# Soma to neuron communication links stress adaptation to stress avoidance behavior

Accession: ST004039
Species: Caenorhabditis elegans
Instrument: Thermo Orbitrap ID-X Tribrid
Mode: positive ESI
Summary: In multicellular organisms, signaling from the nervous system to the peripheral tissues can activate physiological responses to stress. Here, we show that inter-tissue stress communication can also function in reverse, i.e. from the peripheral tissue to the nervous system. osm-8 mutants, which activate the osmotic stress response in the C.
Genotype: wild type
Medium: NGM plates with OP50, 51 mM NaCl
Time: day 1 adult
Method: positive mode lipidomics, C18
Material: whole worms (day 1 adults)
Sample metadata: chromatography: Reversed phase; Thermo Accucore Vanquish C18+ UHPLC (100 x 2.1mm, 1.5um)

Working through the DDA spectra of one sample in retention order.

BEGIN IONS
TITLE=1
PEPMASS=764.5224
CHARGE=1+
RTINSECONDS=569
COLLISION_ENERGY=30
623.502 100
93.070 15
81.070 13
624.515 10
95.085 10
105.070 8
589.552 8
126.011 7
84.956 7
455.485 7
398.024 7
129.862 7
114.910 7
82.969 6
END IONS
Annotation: phosphatidylethanolamine; PE 38:6; C43H74NO8P; [M+H]+.
Peak assignments: 81.070: C6H9+; 93.070: C7H9+; 95.085: C7H11+; 105.070: C8H9+; 623.502: C41H67O4+ loss of C2H8NO4P

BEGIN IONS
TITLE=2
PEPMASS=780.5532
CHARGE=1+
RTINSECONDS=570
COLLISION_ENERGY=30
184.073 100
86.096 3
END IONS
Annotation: C44H79NO8P+; most likely C44H78NO8P as [M+H]+. No structure assigned. Likely class: Glycerophospholipids.
Peak assignments: 184.073: C5H15NO4P+

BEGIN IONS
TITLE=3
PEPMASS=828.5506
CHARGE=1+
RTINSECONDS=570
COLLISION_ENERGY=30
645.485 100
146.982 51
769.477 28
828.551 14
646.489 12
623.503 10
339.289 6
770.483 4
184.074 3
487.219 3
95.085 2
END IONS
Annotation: C46H80NNaO8P+; most likely C46H80NO8P as [M+Na]+. No structure assigned. Likely class: Glycerophospholipids.
Peak assignments: 146.982: C2H5NaO4P+; 339.289: C21H39O3+; 623.503: C41H67O4+; 769.477: C43H71NaO8P+ loss of C3H9N; 828.551: precursor

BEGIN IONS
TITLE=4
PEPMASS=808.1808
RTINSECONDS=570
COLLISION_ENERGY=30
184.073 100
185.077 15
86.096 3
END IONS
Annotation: No confident match or formula.

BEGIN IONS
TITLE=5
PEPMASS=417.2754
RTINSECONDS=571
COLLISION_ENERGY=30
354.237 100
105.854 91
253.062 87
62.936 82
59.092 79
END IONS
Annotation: Unassigned.

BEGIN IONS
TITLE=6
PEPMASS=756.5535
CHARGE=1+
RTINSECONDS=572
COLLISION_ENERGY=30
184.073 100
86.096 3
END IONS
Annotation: C42H79NO8P+; most likely C42H78NO8P as [M+H]+. No structure assigned. Likely class: Glycerophospholipids.
Peak assignments: 184.073: C5H15NO4P+

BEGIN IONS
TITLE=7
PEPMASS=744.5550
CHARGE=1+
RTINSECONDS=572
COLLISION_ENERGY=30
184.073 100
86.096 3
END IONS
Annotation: C41H79NO8P+; most likely C41H78NO8P as [M+H]+. No structure assigned. Likely class: Glycerophospholipids.
Peak assignments: 184.073: C5H15NO4P+

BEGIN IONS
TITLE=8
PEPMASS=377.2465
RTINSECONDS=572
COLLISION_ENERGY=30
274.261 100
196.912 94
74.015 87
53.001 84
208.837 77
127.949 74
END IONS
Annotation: Unassigned.

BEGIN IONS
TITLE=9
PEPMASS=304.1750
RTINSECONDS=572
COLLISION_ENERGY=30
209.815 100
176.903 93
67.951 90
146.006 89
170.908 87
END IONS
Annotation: No confident match or formula.

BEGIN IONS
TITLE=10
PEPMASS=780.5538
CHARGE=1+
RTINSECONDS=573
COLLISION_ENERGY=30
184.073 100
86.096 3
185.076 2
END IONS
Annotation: C44H79NO8P+; most likely C44H78NO8P as [M+H]+. No structure assigned. Likely class: Glycerophospholipids.
Peak assignments: 184.073: C5H15NO4P+

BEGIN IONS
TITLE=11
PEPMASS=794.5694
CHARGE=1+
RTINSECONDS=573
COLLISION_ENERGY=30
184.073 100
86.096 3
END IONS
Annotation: C45H81NO8P+; most likely C45H80NO8P as [M+H]+. No structure assigned. Likely class: Glycerophospholipids.
Peak assignments: 184.073: C5H15NO4P+

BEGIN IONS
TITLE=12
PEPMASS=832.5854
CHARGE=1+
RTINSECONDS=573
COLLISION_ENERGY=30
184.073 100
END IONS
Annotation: C48H83NO8P+; most likely C48H82NO8P as [M+H]+. No structure assigned. Likely class: Glycerophospholipids.
Peak assignments: 184.073: C5H15NO4P+

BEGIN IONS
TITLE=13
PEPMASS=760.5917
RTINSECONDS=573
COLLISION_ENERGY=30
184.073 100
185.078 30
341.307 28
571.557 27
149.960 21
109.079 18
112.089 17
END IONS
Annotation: Not annotated.

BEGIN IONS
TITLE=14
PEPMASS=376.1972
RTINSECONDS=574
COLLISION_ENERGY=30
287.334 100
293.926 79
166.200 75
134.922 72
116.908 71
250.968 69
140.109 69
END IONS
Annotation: Not annotated.

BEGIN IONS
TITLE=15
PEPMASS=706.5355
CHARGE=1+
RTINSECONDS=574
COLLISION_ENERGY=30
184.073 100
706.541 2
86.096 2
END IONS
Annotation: C38H77NO8P+; most likely C38H76NO8P as [M+H]+. No structure assigned. Likely class: Glycerophospholipids.
Peak assignments: 184.073: C5H15NO4P+; 706.541: precursor

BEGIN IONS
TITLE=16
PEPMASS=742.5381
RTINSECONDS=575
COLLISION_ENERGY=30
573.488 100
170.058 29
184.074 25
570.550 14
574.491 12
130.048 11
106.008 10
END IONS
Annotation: No confident match or formula.

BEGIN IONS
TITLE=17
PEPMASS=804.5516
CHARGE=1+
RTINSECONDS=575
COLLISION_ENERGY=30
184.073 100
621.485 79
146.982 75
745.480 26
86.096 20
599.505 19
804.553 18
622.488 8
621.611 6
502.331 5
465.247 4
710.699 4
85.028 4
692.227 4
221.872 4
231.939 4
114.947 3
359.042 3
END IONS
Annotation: Ion formula C44H80NNaO8P+; adduct and structure open. Likely class: Glycerophospholipids.
Peak assignments: 85.028: C4H5O2+; 86.096: C5H12N+; 146.982: C2H5NaO4P+; 599.505: C42H65NO+•; 804.553: precursor

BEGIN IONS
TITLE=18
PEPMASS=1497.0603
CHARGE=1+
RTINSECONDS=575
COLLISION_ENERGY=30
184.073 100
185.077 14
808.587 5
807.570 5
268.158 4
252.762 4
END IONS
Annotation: Not annotated.

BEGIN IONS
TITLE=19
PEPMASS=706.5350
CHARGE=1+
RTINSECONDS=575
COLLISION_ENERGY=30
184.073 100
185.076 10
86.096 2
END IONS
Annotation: PC 30:0, C38H76NO8P, [M+H]+; phosphatidylcholine by its class-specific fragments. Sum composition; the individual chains are not resolved.
Peak assignments: 184.073: C5H15NO4P+

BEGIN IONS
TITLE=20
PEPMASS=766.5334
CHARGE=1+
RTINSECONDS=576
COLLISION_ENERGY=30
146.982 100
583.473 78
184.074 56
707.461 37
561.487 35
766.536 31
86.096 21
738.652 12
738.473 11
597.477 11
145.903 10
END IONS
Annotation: C41H78NNaO8P+; most likely C41H78NO8P as [M+Na]+. No structure assigned.
Peak assignments: 86.096: C5H12N+; 146.982: C2H5NaO4P+; 561.487: C36H65O4+; 707.461: C38H69NaO8P+ loss of C3H9N; 766.536: precursor

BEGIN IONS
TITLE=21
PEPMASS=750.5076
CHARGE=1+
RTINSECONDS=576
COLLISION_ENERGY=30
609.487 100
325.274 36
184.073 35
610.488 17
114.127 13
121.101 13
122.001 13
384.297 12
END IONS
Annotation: Ion formula C42H73NO8P+; adduct and structure open.
Peak assignments: 114.127: C7H16N+; 121.101: C9H13+; 184.073: C5H15NO4P+; 325.274: C20H37O3+; 609.487: C40H65O4+ loss of C2H8NO4P

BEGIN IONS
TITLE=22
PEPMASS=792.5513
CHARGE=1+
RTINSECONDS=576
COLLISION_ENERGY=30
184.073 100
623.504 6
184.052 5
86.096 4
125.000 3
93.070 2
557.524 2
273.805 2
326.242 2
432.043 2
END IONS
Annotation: Ion formula C45H79NO8P+; adduct and structure open. Likely class: Glycerophospholipids.
Peak assignments: 86.096: C5H12N+; 184.073: C5H15NO4P+; 623.504: C41H67O4+ loss of C4H12NO4P

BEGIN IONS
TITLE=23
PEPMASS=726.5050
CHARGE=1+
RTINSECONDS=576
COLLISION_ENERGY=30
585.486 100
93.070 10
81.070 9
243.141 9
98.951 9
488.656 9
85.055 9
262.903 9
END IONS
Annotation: PE 35:4, C40H72NO8P, [M+H]+; phosphatidylethanolamine by its class-specific fragments.
Peak assignments: 81.070: C6H9+; 93.070: C7H9+; 585.486: C38H65O4+ loss of C2H8NO4P

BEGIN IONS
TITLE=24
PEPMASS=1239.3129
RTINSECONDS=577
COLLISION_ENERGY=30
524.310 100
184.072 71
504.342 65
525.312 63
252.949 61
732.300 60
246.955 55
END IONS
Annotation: Unassigned.

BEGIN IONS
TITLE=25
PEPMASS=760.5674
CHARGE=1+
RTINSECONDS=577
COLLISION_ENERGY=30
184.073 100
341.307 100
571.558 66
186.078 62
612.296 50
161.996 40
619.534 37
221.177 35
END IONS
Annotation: Unknown.
